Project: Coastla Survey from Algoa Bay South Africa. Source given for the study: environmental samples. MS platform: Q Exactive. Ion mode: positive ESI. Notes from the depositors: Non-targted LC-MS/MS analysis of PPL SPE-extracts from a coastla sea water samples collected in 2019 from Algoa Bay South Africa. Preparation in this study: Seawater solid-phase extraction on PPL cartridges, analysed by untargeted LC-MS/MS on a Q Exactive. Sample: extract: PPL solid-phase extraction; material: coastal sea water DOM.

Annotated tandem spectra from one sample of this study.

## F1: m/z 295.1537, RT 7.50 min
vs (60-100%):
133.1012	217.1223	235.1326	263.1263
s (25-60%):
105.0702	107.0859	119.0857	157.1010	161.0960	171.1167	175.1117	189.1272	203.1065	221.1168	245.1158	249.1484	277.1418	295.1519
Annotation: Ion C16H23O5+, likely [M+H]+ of C16H22O5; structure open. Confidence 0.83.
Peak formulas, by exact mass: 105.0702 C8H9+ | 107.0859 C8H11+ | 119.0857 C9H11+ | 133.1012 C10H13+ | 157.1010 C12H13+ | 161.0960 C11H13O+ | 171.1167 C13H15+ | 175.1117 C12H15O+ | 189.1272 C13H17O+ | 203.1065 C13H15O2+ | 217.1223 C14H17O2+ | 221.1168 C13H17O3+ | 235.1326 C14H19O3+ | 249.1484 C15H21O3+ | 295.1519 C16H23O5+ precursor

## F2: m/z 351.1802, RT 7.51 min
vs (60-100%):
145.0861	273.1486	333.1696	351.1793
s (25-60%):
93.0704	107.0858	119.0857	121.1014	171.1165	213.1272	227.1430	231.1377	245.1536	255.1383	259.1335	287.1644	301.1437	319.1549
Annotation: Ion C19H27O6+, likely [M+H]+ of C19H26O6; structure open. Confidence 0.88.
Peak formulas, by exact mass: 93.0704 C7H9+ | 107.0858 C8H11+ | 119.0857 C9H11+ | 121.1014 C9H13+ | 145.0861 C7H13O3+ | 171.1165 C13H15+ | 213.1272 C15H17O+ | 227.1430 C16H19O+ | 231.1377 C15H19O2+ | 245.1536 C16H21O2+ | 255.1383 C17H19O2+ | 259.1335 C16H19O3+ | 273.1486 C17H21O3+ | 287.1644 C18H23O3+ | 301.1437 C18H21O4+ | 319.1549 C18H23O5+ | 333.1696 C19H25O5+ | 351.1793 C19H27O6+ precursor

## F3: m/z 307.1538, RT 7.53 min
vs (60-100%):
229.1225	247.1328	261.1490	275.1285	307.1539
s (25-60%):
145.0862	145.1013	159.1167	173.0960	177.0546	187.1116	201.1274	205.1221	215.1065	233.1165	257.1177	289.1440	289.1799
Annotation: Ion formula C17H23O5+; adduct and structure open. Confidence 1.00.
Peak formulas, by exact mass: 145.0862 C7H13O3+ | 145.1013 C11H13+ | 159.1167 C12H15+ | 173.0960 C12H13O+ | 177.0546 C10H9O3+ | 187.1116 C13H15O+ | 201.1274 C14H17O+ | 205.1221 C13H17O2+ | 215.1065 C14H15O2+ | 229.1225 C15H17O2+ | 233.1165 C14H17O3+ | 247.1328 C15H19O3+ | 257.1177 C16H17O3+ | 261.1490 C16H21O3+ | 275.1285 C16H19O4+ | 289.1440 C17H21O4+ | 307.1539 C17H23O5+ precursor

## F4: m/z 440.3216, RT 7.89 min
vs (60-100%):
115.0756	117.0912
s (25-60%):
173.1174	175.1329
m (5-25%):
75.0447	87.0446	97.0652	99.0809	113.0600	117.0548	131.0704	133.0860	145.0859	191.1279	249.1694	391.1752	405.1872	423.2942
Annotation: Ion C21H46NO8+, likely [M+NH4]+ of C21H42O8; structure open. Confidence 0.88.
Peak formulas, by exact mass: 75.0447 C3H7O2+ | 87.0446 C4H7O2+ | 97.0652 C6H9O+ | 99.0809 C6H11O+ | 113.0600 C6H9O2+ | 115.0756 C6H11O2+ | 117.0548 C5H9O3+ | 117.0912 C6H13O2+ | 131.0704 C6H11O3+ | 133.0860 C6H13O3+ | 145.0859 C7H13O3+ | 173.1174 C9H17O3+ | 175.1329 C9H19O3+ | 191.1279 C9H19O4+ | 249.1694 C12H25O5+ | 423.2942 C21H43O8+

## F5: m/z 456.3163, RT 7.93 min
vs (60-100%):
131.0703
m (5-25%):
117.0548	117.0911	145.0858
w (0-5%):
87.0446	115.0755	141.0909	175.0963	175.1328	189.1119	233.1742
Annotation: Ion C21H46NO9+, likely [M+NH4]+ of C21H42O9; structure open. Confidence 0.98.
Peak formulas, by exact mass: 117.0548 C5H9O3+ | 117.0911 C6H13O2+ | 131.0703 C6H11O3+ | 145.0858 C7H13O3+

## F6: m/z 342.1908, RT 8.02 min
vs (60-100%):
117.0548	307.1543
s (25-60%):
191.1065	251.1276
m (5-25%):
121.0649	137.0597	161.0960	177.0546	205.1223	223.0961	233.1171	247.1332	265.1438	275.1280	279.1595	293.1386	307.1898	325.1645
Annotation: Ion C17H28NO6+, likely [M+NH4]+ of C17H24O6; structure open. Confidence 0.98.
Peak formulas, by exact mass: 117.0548 C5H9O3+ | 121.0649 C8H9O+ | 137.0597 C8H9O2+ | 161.0960 C11H13O+ | 177.0546 C10H9O3+ | 191.1065 C12H15O2+ | 205.1223 C13H17O2+ | 223.0961 C12H15O4+ | 233.1171 C14H17O3+ | 247.1332 C15H19O3+ | 251.1276 C14H19O4+ | 265.1438 C15H21O4+ | 275.1280 C16H19O4+ | 279.1595 C16H23O4+ | 293.1386 C16H21O5+ | 307.1543 C17H23O5+ | 325.1645 C17H25O6+

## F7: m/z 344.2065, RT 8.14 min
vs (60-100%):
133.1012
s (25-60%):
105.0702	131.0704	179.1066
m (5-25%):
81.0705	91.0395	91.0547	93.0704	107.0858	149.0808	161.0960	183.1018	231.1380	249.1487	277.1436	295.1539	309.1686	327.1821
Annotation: Ion C17H30NO6+, likely [M+NH4]+ of C17H26O6; structure open. Confidence 0.99.
Peak formulas, by exact mass: 81.0705 C6H9+ | 91.0395 C3H7O3+ | 91.0547 C7H7+ | 93.0704 C7H9+ | 105.0702 C8H9+ | 107.0858 C8H11+ | 131.0704 C6H11O3+ | 133.1012 C10H13+ | 149.0808 C6H13O4+ | 161.0960 C11H13O+ | 179.1066 C11H15O2+ | 183.1018 C10H15O3+ | 231.1380 C15H19O2+ | 249.1487 C15H21O3+ | 277.1436 C16H21O4+ | 295.1539 C16H23O5+

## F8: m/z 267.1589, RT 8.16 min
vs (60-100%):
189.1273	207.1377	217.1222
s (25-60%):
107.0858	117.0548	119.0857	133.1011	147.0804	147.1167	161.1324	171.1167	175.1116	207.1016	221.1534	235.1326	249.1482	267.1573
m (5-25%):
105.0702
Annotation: Ion formula C15H23O4+; adduct and structure open. Confidence 1.00.
Peak formulas, by exact mass: 105.0702 C8H9+ | 107.0858 C8H11+ | 117.0548 C5H9O3+ | 119.0857 C9H11+ | 133.1011 C10H13+ | 147.0804 C10H11O+ | 147.1167 C11H15+ | 161.1324 C12H17+ | 171.1167 C13H15+ | 175.1116 C12H15O+ | 189.1273 C13H17O+ | 207.1016 C12H15O3+ | 207.1377 C13H19O2+ | 217.1222 C14H17O2+ | 221.1534 C14H21O2+ | 235.1326 C14H19O3+ | 249.1482 C15H21O3+ | 267.1573 C15H23O4+ precursor

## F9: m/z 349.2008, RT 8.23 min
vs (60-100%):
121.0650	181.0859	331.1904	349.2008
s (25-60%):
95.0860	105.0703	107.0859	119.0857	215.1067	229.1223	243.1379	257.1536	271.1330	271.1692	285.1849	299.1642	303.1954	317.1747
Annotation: Ion C20H29O5+, likely [M+H]+ of C20H28O5; structure open. Confidence 0.79.
Peak formulas, by exact mass: 95.0860 C7H11+ | 105.0703 C8H9+ | 107.0859 C8H11+ | 119.0857 C9H11+ | 121.0650 C8H9O+ | 181.0859 C10H13O3+ | 215.1067 C14H15O2+ | 229.1223 C15H17O2+ | 243.1379 C16H19O2+ | 257.1536 C17H21O2+ | 271.1330 C17H19O3+ | 271.1692 C18H23O2+ | 285.1849 C19H25O2+ | 299.1642 C19H23O3+ | 303.1954 C19H27O3+ | 317.1747 C19H25O4+ | 331.1904 C20H27O4+ | 349.2008 C20H29O5+ precursor

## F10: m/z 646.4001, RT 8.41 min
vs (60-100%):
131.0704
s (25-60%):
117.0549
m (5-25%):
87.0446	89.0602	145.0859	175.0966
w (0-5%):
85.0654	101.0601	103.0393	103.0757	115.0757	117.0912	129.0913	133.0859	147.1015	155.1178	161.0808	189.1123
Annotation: Ion C29H60NO14+, likely [M+NH4]+ of C29H56O14; structure open. Likely class: Carboxylic acids and derivatives. Confidence 0.99.
Peak formulas, by exact mass: 87.0446 C4H7O2+ | 89.0602 C4H9O2+ | 117.0549 C5H9O3+ | 131.0704 C6H11O3+ | 145.0859 C7H13O3+ | 175.0966 C8H15O4+
Chance of each structure for C29H56O14 [M+NH4]+: CCOC(=O)CCOCCOCCOCCOCCOCCOCCOCCOCCOCCOCC(=O)OC(C)(C)C, p=0.08 | COC(=O)CCOCCOCCOCCOCCOCCOCCOCCOCCOCCOCCC(=O)OC(C)(C)C, p=0.04 | other, p=0.88

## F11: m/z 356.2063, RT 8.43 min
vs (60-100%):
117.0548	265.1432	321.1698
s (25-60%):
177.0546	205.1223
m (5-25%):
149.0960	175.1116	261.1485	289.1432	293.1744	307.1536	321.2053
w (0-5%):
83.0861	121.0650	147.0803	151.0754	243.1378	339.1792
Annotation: Ion formula C18H30NO6+; adduct and structure open. Confidence 0.95.
Peak formulas, by exact mass: 83.0861 C6H11+ | 117.0548 C5H9O3+ | 121.0650 C8H9O+ | 147.0803 C10H11O+ | 149.0960 C10H13O+ | 151.0754 C9H11O2+ | 175.1116 C12H15O+ | 177.0546 C10H9O3+ | 205.1223 C13H17O2+ | 243.1378 C16H19O2+ | 261.1485 C16H21O3+ | 265.1432 C15H21O4+ | 289.1432 C17H21O4+ | 293.1744 C17H25O4+ | 307.1536 C17H23O5+ | 321.1698 C18H25O5+

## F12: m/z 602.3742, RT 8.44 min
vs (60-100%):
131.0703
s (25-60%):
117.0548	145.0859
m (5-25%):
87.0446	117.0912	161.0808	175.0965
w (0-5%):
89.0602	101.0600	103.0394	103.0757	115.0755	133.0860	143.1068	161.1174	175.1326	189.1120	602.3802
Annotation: Ion C27H56NO13+, likely [M+NH4]+ of C27H52O13; structure open. Confidence 0.99.
Peak formulas, by exact mass: 87.0446 C4H7O2+ | 117.0548 C5H9O3+ | 117.0912 C6H13O2+ | 131.0703 C6H11O3+ | 145.0859 C7H13O3+ | 161.0808 C7H13O4+ | 175.0965 C8H15O4+ | 602.3802 C27H56NO13+ precursor
Chance of each structure for C27H52O13 [M+NH4]+: CCOC(=O)CCOCCOCCOCCOCCOCCOCCOCCOCCOCC(=O)OC(C)(C)C, p=0.15 | CC(C)(C)OC(=O)CCOCCOCCOCCOCCOCCOCCOCCOCCOCCOCC=O, p=0.08 | C=COCCOCCOCCOCCOCCOCCOCCOCCOCCOCCOCCC(=O)OCC, p=0.03 | other, p=0.74

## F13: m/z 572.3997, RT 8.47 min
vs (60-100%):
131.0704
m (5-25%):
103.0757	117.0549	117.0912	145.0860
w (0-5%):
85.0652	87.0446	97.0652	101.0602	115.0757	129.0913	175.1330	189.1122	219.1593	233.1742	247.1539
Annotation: Ion C27H58NO11+, likely [M+NH4]+ of C27H54O11; structure open. Likely class: Organooxygen compounds. Confidence 0.98.
Peak formulas, by exact mass: 103.0757 C5H11O2+ | 117.0549 C5H9O3+ | 117.0912 C6H13O2+ | 131.0704 C6H11O3+ | 145.0860 C7H13O3+ | 175.1330 C9H19O3+
Chance of each structure for C27H54O11 [M+NH4]+: CC(O)COC(C)COC(C)COC(C)COC(C)COC(C)COC(C)COC(C)COC(C)C(=O)O (in silico), p=0.21 | CC(O)COC(C)COC(C)COC(C)C(=O)OC(C)COC(C)COC(C)COC(C)COC(C)CO, p=0.06 | CC(O)COC(C)COC(C)COC(C)COC(C)COC(C)COC(C)COC(C)COCCC(=O)O, p=0.04 | other, p=0.69

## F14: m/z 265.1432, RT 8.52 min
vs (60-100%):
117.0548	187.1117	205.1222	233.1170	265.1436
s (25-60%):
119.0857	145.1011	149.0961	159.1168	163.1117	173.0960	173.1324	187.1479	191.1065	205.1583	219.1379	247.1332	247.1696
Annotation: Ion formula C15H21O4+; adduct and structure open. Confidence 1.00.
Peak formulas, by exact mass: 117.0548 C5H9O3+ | 119.0857 C9H11+ | 145.1011 C11H13+ | 149.0961 C10H13O+ | 159.1168 C12H15+ | 163.1117 C11H15O+ | 173.0960 C12H13O+ | 173.1324 C13H17+ | 187.1117 C13H15O+ | 187.1479 C14H19+ | 191.1065 C12H15O2+ | 205.1222 C13H17O2+ | 219.1379 C14H19O2+ | 233.1170 C14H17O3+ | 247.1332 C15H19O3+ | 265.1436 C15H21O4+ precursor

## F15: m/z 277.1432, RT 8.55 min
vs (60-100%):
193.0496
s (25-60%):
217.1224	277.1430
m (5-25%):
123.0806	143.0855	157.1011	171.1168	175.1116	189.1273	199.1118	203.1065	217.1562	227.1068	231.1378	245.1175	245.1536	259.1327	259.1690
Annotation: Ion formula C16H21O4+; adduct and structure open. Confidence 0.99.
Peak formulas, by exact mass: 123.0806 C8H11O+ | 143.0855 C11H11+ | 157.1011 C12H13+ | 171.1168 C13H15+ | 175.1116 C12H15O+ | 189.1273 C13H17O+ | 193.0496 C10H9O4+ | 199.1118 C14H15O+ | 203.1065 C13H15O2+ | 217.1224 C14H17O2+ | 227.1068 C15H15O2+ | 231.1378 C15H19O2+ | 245.1175 C15H17O3+ | 259.1327 C16H19O3+ | 277.1430 C16H21O4+ precursor

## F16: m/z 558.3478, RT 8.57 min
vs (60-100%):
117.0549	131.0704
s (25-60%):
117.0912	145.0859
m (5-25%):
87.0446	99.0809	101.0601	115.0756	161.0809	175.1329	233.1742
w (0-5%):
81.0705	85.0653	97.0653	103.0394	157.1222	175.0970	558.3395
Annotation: Ion C25H52NO12+, likely [M+NH4]+ of C25H48O12; structure open. Confidence 0.95.
Peak formulas, by exact mass: 85.0653 C5H9O+ | 87.0446 C4H7O2+ | 99.0809 C6H11O+ | 101.0601 C5H9O2+ | 103.0394 C4H7O3+ | 115.0756 C6H11O2+ | 117.0549 C5H9O3+ | 117.0912 C6H13O2+ | 131.0704 C6H11O3+ | 145.0859 C7H13O3+ | 161.0809 C7H13O4+ | 175.0970 C8H15O4+ | 175.1329 C9H19O3+ | 233.1742 C12H25O4+

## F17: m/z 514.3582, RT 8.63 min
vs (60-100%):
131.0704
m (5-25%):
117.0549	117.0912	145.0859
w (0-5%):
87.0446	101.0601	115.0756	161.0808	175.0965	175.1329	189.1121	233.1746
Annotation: Ion C24H52NO10+, likely [M+NH4]+ of C24H48O10; structure open. Confidence 0.95.
Peak formulas, by exact mass: 117.0549 C5H9O3+ | 117.0912 C6H13O2+ | 131.0704 C6H11O3+ | 145.0859 C7H13O3+
Chance of each structure for C24H48O10 [M+NH4]+: CC(O)COC(C)COC(C)COC(C)COC(C)COC(C)COC(C)COC(C)C(=O)O (in silico), p=0.13 | CC(O)COC(C)COC(C)COC(C)COC(C)COC(C)COC(C)COCCC(=O)O, p=0.10 | CC(O)COC(C)COC(C)COC(C)C(=O)OC(C)COC(C)COC(C)COC(C)CO, p=0.04 | other, p=0.73

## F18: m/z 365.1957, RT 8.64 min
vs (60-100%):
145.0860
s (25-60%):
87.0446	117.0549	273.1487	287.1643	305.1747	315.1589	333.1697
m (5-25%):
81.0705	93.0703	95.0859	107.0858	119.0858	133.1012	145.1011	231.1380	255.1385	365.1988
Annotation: Ion formula C20H29O6+; adduct and structure open. Confidence 1.00.
Peak formulas, by exact mass: 81.0705 C6H9+ | 87.0446 C4H7O2+ | 93.0703 C7H9+ | 95.0859 C7H11+ | 107.0858 C8H11+ | 117.0549 C5H9O3+ | 119.0858 C9H11+ | 133.1012 C10H13+ | 145.0860 C7H13O3+ | 145.1011 C11H13+ | 231.1380 C15H19O2+ | 255.1385 C17H19O2+ | 273.1487 C17H21O3+ | 287.1643 C18H23O3+ | 305.1747 C18H25O4+ | 315.1589 C19H23O4+ | 333.1697 C19H25O5+ | 365.1988 C20H29O6+ precursor

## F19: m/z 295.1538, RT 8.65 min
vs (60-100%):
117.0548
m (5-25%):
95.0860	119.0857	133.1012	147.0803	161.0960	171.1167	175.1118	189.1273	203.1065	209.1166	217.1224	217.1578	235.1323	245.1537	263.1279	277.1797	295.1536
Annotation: Ion formula C16H23O5+; adduct and structure open. Confidence 0.98.
Peak formulas, by exact mass: 95.0860 C7H11+ | 117.0548 C5H9O3+ | 119.0857 C9H11+ | 133.1012 C10H13+ | 147.0803 C10H11O+ | 161.0960 C11H13O+ | 171.1167 C13H15+ | 175.1118 C12H15O+ | 189.1273 C13H17O+ | 203.1065 C13H15O2+ | 209.1166 C12H17O3+ | 217.1224 C14H17O2+ | 217.1578 C15H21O+ | 235.1323 C14H19O3+ | 263.1279 C15H19O4+ | 295.1536 C16H23O5+ precursor

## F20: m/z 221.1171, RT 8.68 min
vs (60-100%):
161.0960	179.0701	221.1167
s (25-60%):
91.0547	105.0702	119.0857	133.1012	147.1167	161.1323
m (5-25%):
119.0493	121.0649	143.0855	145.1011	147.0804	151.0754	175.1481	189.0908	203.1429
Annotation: Ion formula C13H17O3+; adduct and structure open. Confidence 1.00.
Peak formulas, by exact mass: 91.0547 C7H7+ | 105.0702 C8H9+ | 119.0493 C8H7O+ | 119.0857 C9H11+ | 121.0649 C8H9O+ | 133.1012 C10H13+ | 143.0855 C11H11+ | 145.1011 C11H13+ | 147.0804 C10H11O+ | 147.1167 C11H15+ | 151.0754 C9H11O2+ | 161.0960 C11H13O+ | 179.0701 C10H11O3+ | 189.0908 C12H13O2+ | 221.1167 C13H17O3+ precursor

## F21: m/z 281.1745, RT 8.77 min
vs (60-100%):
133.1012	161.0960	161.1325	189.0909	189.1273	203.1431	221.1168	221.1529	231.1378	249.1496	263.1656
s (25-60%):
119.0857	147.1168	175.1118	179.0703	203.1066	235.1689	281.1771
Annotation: Ion formula C16H25O4+; adduct and structure open. Confidence 1.00.
Peak formulas, by exact mass: 119.0857 C9H11+ | 133.1012 C10H13+ | 147.1168 C11H15+ | 161.0960 C11H13O+ | 161.1325 C12H17+ | 175.1118 C12H15O+ | 179.0703 C10H11O3+ | 189.1273 C13H17O+ | 203.1066 C13H15O2+ | 203.1431 C14H19O+ | 221.1168 C13H17O3+ | 221.1529 C14H21O2+ | 231.1378 C15H19O2+ | 235.1689 C15H23O2+ | 281.1771 C16H25O4+ precursor

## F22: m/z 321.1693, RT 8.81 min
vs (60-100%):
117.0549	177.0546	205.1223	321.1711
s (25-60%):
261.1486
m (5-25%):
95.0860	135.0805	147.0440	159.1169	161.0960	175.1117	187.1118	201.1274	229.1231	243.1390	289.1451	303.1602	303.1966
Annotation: Ion formula C18H25O5+; adduct and structure open. Confidence 0.93.
Peak formulas, by exact mass: 95.0860 C7H11+ | 117.0549 C5H9O3+ | 135.0805 C9H11O+ | 147.0440 C9H7O2+ | 159.1169 C12H15+ | 161.0960 C11H13O+ | 175.1117 C12H15O+ | 177.0546 C10H9O3+ | 187.1118 C13H15O+ | 201.1274 C14H17O+ | 205.1223 C13H17O2+ | 229.1231 C15H17O2+ | 243.1390 C16H19O2+ | 261.1486 C16H21O3+ | 321.1711 C18H25O5+ precursor

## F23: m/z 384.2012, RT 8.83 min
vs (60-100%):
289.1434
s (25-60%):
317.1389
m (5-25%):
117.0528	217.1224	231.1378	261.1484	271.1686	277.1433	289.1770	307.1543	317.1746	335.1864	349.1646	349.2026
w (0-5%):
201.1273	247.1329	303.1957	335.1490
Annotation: Ion C19H30NO7+, likely [M+NH4]+ of C19H26O7; structure open. Confidence 1.00.
Peak formulas, by exact mass: 201.1273 C14H17O+ | 217.1224 C14H17O2+ | 231.1378 C15H19O2+ | 247.1329 C15H19O3+ | 261.1484 C16H21O3+ | 271.1686 C18H23O2+ | 277.1433 C16H21O4+ | 289.1434 C17H21O4+ | 307.1543 C17H23O5+ | 317.1389 C18H21O5+ | 335.1490 C18H23O6+ | 349.1646 C19H25O6+

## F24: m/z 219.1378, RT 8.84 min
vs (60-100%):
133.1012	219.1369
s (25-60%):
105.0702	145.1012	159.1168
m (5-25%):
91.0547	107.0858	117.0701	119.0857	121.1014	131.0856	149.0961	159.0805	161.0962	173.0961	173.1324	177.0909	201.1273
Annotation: Ion formula C14H19O2+; adduct and structure open. Confidence 0.99.
Peak formulas, by exact mass: 91.0547 C7H7+ | 105.0702 C8H9+ | 107.0858 C8H11+ | 117.0701 C9H9+ | 119.0857 C9H11+ | 121.1014 C9H13+ | 131.0856 C10H11+ | 133.1012 C10H13+ | 145.1012 C11H13+ | 149.0961 C10H13O+ | 159.0805 C11H11O+ | 159.1168 C12H15+ | 161.0962 C11H13O+ | 173.0961 C12H13O+ | 173.1324 C13H17+ | 177.0909 C11H13O2+ | 201.1273 C14H17O+ | 219.1369 C14H19O2+ precursor

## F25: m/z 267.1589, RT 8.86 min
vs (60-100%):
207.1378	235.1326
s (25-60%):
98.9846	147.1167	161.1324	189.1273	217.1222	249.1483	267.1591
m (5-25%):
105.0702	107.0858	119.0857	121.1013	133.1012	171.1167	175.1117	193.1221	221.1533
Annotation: Ion formula C15H23O4+; adduct and structure open. Confidence 1.00.
Peak formulas, by exact mass: 105.0702 C8H9+ | 107.0858 C8H11+ | 119.0857 C9H11+ | 121.1013 C9H13+ | 133.1012 C10H13+ | 147.1167 C11H15+ | 161.1324 C12H17+ | 171.1167 C13H15+ | 175.1117 C12H15O+ | 189.1273 C13H17O+ | 193.1221 C12H17O2+ | 207.1378 C13H19O2+ | 217.1222 C14H17O2+ | 221.1533 C14H21O2+ | 235.1326 C14H19O3+ | 249.1483 C15H21O3+ | 267.1591 C15H23O4+ precursor

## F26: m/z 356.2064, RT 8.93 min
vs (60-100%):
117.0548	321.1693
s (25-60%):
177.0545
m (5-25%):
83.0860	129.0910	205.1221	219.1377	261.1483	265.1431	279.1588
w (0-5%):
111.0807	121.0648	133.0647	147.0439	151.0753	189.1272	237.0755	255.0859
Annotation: Ion formula C18H30NO6+; adduct and structure open. Confidence 1.00.
Peak formulas, by exact mass: 83.0860 C6H11+ | 111.0807 C7H11O+ | 117.0548 C5H9O3+ | 129.0910 C7H13O2+ | 177.0545 C10H9O3+ | 205.1221 C13H17O2+ | 219.1377 C14H19O2+ | 261.1483 C16H21O3+ | 265.1431 C15H21O4+ | 279.1588 C16H23O4+ | 321.1693 C18H25O5+

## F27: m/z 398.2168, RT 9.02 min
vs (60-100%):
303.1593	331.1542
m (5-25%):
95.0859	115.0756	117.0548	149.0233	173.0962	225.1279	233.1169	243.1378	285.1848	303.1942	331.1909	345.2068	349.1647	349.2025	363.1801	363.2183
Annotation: Ion C20H32NO7+, likely [M+NH4]+ of C20H28O7; structure open. Confidence 0.93.
Peak formulas, by exact mass: 95.0859 C7H11+ | 115.0756 C6H11O2+ | 117.0548 C5H9O3+ | 149.0233 C8H5O3+ | 173.0962 C12H13O+ | 233.1169 C14H17O3+ | 285.1848 C19H25O2+ | 303.1593 C18H23O4+ | 331.1542 C19H23O5+ | 349.1647 C19H25O6+ | 363.1801 C20H27O6+

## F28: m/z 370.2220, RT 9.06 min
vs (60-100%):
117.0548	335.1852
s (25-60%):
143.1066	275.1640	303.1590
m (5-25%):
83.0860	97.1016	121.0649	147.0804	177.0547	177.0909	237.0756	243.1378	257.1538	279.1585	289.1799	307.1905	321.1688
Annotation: Ion C19H32NO6+, likely [M+NH4]+ of C19H28O6; structure open. Confidence 0.98.
Peak formulas, by exact mass: 83.0860 C6H11+ | 97.1016 C7H13+ | 117.0548 C5H9O3+ | 121.0649 C8H9O+ | 143.1066 C8H15O2+ | 147.0804 C10H11O+ | 177.0547 C10H9O3+ | 177.0909 C11H13O2+ | 243.1378 C16H19O2+ | 257.1538 C17H21O2+ | 275.1640 C17H23O3+ | 279.1585 C16H23O4+ | 289.1799 C18H25O3+ | 303.1590 C18H23O4+ | 307.1905 C18H27O4+ | 321.1688 C18H25O5+ | 335.1852 C19H27O5+

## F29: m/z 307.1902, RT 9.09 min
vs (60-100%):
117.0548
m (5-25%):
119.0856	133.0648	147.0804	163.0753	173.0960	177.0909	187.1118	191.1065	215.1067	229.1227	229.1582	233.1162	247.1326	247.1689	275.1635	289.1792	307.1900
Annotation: Ion formula C18H27O4+; adduct and structure open. Confidence 0.98.
Peak formulas, by exact mass: 117.0548 C5H9O3+ | 119.0856 C9H11+ | 133.0648 C9H9O+ | 147.0804 C10H11O+ | 163.0753 C10H11O2+ | 173.0960 C12H13O+ | 177.0909 C11H13O2+ | 187.1118 C13H15O+ | 191.1065 C12H15O2+ | 229.1227 C15H17O2+ | 229.1582 C16H21O+ | 247.1326 C15H19O3+ | 247.1689 C16H23O2+ | 275.1635 C17H23O3+ | 289.1792 C18H25O3+ | 307.1900 C18H27O4+ precursor
